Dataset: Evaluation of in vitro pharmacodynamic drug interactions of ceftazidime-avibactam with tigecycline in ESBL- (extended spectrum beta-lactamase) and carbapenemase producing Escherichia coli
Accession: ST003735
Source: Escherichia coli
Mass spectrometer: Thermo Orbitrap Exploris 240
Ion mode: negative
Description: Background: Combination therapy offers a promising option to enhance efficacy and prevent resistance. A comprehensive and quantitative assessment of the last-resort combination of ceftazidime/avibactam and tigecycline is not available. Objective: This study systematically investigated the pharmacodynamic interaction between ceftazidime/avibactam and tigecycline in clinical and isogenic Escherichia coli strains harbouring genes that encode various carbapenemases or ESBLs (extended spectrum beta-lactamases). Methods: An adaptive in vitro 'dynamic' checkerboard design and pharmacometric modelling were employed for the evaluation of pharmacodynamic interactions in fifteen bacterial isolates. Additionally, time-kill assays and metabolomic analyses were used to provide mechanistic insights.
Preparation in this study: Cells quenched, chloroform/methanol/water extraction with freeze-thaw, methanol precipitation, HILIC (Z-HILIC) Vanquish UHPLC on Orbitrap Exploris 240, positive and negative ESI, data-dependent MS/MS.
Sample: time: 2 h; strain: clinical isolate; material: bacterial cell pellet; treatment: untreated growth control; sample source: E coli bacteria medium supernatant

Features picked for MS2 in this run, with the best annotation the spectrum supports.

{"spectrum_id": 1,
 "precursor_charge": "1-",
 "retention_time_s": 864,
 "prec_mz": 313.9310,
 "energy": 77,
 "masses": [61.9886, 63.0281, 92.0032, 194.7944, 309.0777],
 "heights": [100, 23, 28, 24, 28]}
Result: Unassigned.

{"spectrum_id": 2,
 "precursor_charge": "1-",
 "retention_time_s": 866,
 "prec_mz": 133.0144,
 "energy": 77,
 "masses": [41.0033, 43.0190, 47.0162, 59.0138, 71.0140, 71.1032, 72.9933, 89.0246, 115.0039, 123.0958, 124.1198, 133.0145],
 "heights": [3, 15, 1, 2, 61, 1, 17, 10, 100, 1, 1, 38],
 "ann": ["C2HO-", "C2H3O-", "", "C2H3O2- acetate or sugar cross-ring ion", "C3H3O2-", "", "C2HO3-", "C3H5O3-", "C4H3O4-", "", "", "precursor"]}
Result: Malic acid, C4H6O5, [M-H]-, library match (level 2). SMILES O=C(O)CC(O)C(=O)O

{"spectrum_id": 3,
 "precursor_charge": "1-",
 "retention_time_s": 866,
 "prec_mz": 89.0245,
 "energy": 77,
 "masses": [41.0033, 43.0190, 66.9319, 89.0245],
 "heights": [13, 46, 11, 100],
 "ann": ["C2HO-", "C2H3O-", "", "precursor"]}
Result: The ion is C3H5O3-. Estimated probability 1.00.

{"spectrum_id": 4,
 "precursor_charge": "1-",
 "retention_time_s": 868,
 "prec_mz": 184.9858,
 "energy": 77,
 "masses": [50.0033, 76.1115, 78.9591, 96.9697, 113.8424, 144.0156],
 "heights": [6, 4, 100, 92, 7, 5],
 "ann": ["", "", "O3P-", "H2O4P-", "", ""]}
Result: C3H6O7P-; most likely C3H7O7P as [M-H]-. No structure assigned. Estimated probability 0.97.
Ranked candidates for C3H7O7P [M-H]-: 3-phosphoglyceric acid, O=C(O)C(O)COP(=O)(O)O: 11%; 2-phosphoglyceric acid, O=C(O)C(CO)OP(=O)(O)O: 11%; none of these: 78%

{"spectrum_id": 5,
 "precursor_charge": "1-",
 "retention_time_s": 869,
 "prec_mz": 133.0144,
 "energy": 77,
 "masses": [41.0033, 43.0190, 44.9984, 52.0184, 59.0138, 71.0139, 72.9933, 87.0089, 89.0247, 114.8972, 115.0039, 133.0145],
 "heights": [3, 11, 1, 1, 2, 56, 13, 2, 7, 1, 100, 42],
 "ann": ["C2HO-", "C2H3O-", "CHO2-", "", "C2H3O2- acetate or sugar cross-ring ion", "C3H3O2-", "C2HO3-", "C3H3O3-", "C3H5O3-", "", "C4H3O4-", "precursor"]}
Result: Neutral formula C4H6O5 ([M-H]-); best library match Malic acid, SMILES O=C(O)CC(O)C(=O)O. Regioisomers cannot be ruled out by MS2.

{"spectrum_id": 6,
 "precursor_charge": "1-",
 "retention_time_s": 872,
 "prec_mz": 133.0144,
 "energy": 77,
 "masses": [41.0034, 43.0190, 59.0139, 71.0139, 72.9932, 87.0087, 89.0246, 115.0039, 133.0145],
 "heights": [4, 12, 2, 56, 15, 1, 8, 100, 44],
 "ann": ["C2HO-", "C2H3O-", "C2H3O2- acetate or sugar cross-ring ion", "C3H3O2-", "C2HO3-", "C3H3O3-", "C3H5O3-", "C4H3O4-", "precursor"]}
Result: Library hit: Malic acid; C4H6O5; [M-H]-; O=C(O)CC(O)C(=O)O. A positional isomer or stereoisomer could give the same spectrum.

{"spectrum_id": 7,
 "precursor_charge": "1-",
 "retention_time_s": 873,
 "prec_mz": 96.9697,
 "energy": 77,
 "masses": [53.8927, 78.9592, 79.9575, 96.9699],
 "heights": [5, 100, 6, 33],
 "ann": ["", "O3P-", "", "precursor"]}
Result: The ion is H2O4P-. Possibly formed in the source. Estimated probability 0.98.

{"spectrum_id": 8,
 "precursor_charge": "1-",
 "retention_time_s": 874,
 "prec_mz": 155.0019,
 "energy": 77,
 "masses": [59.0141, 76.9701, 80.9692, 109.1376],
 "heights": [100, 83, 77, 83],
 "ann": ["C2H3O2-", "CHO2S-", "", ""]}
Result: The ion is C3H7O5S-. Estimated probability 0.91.
Ranked candidates for C3H8O5S [M-H]-: 2,3-dihydroxypropyl hydrogen sulfite, O=S(O)OCC(O)CO: 6%; 1,3-dihydroxypropan-2-yl hydrogen sulfite, O=S(O)OC(CO)CO: 3%; LLQ, O=S(=O)(O)CC(O)CO: 3%; none of these: 88%

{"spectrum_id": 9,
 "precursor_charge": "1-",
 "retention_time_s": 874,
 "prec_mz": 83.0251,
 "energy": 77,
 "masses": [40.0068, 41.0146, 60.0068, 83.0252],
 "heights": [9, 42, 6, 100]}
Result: C3H3N2O-; most likely C3H4N2O as [M-H]-. No structure assigned. Estimated probability 0.97.
Ranked candidates for C3H4N2O [M-H]-: N-cyanoacetamide, CC(=O)NC#N: 43%; none of these: 57%

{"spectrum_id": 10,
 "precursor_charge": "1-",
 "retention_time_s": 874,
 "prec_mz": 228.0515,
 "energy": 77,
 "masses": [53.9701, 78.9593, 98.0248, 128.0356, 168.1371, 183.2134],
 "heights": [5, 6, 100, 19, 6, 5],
 "ann": ["", "", "C4H4NO2-", "C5H6NO3-", "", ""]}
Result: C9H10NO6-; most likely C9H11NO6 as [M-H]-. No structure assigned. Estimated probability 0.72.

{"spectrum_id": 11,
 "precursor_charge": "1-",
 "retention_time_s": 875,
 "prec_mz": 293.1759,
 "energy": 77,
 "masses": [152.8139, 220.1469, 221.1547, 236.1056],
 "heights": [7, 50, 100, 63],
 "ann": ["", "C14H20O2-•", "C14H21O2-", "C13H16O4-•"]}
Result: C17H25O4-; most likely C17H26O4 as [M-H]-. No structure assigned. Estimated probability 0.97.
Ranked candidates for C17H26O4 [M-H]-: CC(C)(C)C1=CC(O)(CCC(=O)O)C=C(C(C)(C)C)C1=O: 36%; CCOC(=O)C1=CC(O)(C(C)(C)C)C(=O)C(C(C)(C)C)=C1: 4%; (3,5-ditert-butyl-4-hydroxyphenyl) 3-hydroxypropanoate, CC(C)(C)c1cc(OC(=O)CCO)cc(C(C)(C)C)c1O: 4%; none of these: 56%

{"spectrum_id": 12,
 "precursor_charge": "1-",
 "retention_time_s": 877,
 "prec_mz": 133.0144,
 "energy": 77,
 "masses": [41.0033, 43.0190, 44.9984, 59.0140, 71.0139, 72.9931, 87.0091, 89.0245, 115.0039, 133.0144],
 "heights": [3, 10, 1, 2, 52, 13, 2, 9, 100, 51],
 "ann": ["C2HO-", "C2H3O-", "CHO2-", "C2H3O2- acetate or sugar cross-ring ion", "C3H3O2-", "C2HO3-", "C3H3O3-", "C3H5O3-", "C4H3O4-", "precursor"]}
Result: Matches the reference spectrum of Malic acid. Formula C4H6O5, ion [M-H]-, structure O=C(O)CC(O)C(=O)O.

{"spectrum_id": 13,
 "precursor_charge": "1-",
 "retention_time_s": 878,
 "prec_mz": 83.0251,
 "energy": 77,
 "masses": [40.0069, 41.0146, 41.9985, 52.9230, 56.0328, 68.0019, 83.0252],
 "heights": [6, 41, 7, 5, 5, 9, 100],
 "ann": ["", "", "CNO-", "", "", "C2N2O-•", "precursor"]}
Result: C3H3N2O-; most likely C3H4N2O as [M-H]-. No structure assigned. Estimated probability 0.95.
Ranked candidates for C3H4N2O [M-H]-: N-cyanoacetamide, CC(=O)NC#N: 31%; none of these: 69%

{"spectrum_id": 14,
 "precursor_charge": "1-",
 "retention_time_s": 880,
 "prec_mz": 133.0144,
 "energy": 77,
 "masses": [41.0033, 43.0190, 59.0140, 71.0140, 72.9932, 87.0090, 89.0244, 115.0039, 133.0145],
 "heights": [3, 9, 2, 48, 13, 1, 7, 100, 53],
 "ann": ["C2HO-", "C2H3O-", "C2H3O2- acetate or sugar cross-ring ion", "C3H3O2-", "C2HO3-", "C3H3O3-", "C3H5O3-", "C4H3O4-", "precursor"]}
Result: [M-H]-, C4H6O5, O=C(O)CC(O)C(=O)O, Malic acid [level 2]

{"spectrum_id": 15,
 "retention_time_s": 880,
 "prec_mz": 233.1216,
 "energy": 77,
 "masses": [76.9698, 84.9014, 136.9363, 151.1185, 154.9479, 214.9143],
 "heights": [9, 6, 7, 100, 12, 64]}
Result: Unassigned.

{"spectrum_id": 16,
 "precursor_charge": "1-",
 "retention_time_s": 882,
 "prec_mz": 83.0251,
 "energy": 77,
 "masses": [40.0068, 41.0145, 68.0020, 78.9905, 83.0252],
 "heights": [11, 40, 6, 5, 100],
 "ann": ["", "", "C2N2O-•", "", "precursor"]}
Result: C3H3N2O-; most likely C3H4N2O as [M-H]-. No structure assigned. Estimated probability 0.99.
Ranked candidates for C3H4N2O [M-H]-: N-cyanoacetamide, CC(=O)NC#N: 43%; none of these: 57%

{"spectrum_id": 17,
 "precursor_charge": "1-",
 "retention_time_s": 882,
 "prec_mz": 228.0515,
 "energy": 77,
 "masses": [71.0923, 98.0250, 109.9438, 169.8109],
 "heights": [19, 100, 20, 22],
 "ann": ["", "C4H4NO2-", "", ""]}
Result: The ion is C9H10NO6-. Estimated probability 0.95.

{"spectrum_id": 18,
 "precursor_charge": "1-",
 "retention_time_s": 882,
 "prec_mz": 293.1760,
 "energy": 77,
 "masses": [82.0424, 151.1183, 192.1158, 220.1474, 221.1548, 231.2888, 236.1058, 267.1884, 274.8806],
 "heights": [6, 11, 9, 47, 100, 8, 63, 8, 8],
 "ann": ["", "", "", "C14H20O2-•", "C14H21O2-", "", "C13H16O4-•", "", ""]}
Result: The ion is best explained as C17H25O4-.
